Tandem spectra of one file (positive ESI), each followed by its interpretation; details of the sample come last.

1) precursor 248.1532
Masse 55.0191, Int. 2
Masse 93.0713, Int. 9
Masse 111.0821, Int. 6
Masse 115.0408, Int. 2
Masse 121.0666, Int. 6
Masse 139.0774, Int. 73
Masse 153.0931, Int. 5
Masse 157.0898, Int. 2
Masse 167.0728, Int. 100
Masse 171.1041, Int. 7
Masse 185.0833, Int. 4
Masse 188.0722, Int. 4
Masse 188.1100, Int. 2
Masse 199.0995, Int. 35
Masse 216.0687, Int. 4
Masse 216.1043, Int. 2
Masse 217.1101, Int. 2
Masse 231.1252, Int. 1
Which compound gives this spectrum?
No annotation. Elutes at 426 s.

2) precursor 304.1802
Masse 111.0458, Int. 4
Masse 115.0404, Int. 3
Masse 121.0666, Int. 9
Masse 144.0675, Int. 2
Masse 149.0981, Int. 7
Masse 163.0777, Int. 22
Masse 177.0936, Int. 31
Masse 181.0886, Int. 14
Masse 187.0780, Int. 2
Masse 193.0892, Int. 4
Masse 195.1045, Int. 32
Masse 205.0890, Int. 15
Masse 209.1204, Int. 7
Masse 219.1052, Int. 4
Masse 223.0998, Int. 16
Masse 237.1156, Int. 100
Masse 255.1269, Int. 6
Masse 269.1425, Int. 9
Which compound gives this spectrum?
Unknown. Elutes at 446 s.

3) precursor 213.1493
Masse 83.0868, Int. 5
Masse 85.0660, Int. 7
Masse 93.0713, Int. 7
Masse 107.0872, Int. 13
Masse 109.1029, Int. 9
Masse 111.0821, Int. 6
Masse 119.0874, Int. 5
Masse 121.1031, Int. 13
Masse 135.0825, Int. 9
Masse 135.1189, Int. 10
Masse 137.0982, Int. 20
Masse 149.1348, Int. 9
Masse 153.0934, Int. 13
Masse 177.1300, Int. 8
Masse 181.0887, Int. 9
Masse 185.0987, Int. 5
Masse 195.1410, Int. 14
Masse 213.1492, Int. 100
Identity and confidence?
Unassigned. Elutes at 452 s.

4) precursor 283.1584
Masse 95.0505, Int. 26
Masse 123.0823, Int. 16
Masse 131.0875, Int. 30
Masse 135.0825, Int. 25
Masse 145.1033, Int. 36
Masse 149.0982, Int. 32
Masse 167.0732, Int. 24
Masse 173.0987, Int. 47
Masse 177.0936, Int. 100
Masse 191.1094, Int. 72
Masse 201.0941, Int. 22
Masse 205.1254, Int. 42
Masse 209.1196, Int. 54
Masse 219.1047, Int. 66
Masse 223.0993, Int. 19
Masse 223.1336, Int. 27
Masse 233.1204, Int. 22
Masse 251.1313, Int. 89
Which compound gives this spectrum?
No confident match or formula. Elutes at 491 s.

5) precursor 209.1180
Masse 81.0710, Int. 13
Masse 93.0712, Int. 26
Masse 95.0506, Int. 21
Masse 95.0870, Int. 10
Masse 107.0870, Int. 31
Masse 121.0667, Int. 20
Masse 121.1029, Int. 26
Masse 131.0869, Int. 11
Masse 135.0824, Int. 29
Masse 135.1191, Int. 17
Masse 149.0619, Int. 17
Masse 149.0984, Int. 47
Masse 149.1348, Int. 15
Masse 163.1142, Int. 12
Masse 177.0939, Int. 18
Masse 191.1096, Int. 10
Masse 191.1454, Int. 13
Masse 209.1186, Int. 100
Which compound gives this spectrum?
No confident match or formula. Elutes at 491 s.

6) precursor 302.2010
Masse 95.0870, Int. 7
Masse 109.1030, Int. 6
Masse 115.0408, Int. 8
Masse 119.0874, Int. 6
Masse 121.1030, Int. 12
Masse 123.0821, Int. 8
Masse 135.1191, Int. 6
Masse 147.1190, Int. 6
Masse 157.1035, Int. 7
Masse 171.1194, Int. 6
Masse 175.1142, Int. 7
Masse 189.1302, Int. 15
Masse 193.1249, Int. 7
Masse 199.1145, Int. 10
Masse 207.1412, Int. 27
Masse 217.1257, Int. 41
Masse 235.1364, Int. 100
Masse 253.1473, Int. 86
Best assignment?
Not annotated. Elutes at 495 s.

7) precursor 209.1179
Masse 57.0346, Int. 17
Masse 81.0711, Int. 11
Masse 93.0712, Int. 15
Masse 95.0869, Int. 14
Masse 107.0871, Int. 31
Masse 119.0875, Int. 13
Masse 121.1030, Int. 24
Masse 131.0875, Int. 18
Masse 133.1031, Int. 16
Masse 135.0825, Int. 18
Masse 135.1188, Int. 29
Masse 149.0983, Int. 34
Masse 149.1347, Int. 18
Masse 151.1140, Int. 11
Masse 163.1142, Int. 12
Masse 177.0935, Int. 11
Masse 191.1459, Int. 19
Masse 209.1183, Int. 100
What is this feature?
No confident match or formula. Elutes at 512 s.

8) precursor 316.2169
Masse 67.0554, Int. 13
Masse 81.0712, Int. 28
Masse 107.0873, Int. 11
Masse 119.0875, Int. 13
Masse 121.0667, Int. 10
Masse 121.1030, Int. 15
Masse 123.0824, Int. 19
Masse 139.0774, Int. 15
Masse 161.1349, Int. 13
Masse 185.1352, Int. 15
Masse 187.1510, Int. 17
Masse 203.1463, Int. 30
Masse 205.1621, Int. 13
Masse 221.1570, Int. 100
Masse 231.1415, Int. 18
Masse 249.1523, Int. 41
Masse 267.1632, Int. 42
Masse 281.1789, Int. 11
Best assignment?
Unknown. Elutes at 527 s.

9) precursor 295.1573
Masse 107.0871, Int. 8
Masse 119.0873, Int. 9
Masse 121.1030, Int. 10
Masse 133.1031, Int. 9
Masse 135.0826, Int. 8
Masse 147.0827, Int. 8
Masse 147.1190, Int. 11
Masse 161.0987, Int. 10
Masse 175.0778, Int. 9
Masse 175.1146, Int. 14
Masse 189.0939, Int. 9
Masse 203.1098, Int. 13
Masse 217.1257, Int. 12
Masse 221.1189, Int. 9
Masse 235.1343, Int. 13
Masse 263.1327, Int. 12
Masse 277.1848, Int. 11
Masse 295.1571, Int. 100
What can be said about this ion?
Unknown. Elutes at 531 s.

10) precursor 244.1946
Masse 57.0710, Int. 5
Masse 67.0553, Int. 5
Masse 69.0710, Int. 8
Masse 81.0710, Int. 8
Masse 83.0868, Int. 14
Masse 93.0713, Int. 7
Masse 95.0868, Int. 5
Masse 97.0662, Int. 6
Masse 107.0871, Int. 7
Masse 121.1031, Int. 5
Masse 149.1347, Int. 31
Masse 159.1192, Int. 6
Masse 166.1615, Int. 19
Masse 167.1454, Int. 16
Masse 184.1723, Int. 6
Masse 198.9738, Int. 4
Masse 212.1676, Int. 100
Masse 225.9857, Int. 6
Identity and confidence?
No confident match or formula. Elutes at 533 s.

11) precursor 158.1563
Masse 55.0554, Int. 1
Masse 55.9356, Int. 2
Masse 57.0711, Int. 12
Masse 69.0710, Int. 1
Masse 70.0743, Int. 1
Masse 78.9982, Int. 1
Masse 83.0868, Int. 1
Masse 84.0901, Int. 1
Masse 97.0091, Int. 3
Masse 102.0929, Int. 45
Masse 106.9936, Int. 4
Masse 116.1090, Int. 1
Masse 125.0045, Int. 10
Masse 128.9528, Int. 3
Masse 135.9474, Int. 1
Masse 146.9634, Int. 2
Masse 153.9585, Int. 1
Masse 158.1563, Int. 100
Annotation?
Unknown. Elutes at 537 s.

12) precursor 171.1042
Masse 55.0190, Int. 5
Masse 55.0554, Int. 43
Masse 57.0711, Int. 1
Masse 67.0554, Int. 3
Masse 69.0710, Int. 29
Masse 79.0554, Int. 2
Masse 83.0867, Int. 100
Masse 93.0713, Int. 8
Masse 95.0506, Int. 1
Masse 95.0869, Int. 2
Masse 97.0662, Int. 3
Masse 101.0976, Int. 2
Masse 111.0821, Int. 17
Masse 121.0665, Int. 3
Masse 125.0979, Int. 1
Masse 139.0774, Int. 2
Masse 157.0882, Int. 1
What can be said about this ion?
Unassigned. Elutes at 538 s.

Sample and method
Source given for the study: environmental samples
Material: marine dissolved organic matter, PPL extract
Method: laboratory 16
Extract: PPL solid-phase extraction
Title: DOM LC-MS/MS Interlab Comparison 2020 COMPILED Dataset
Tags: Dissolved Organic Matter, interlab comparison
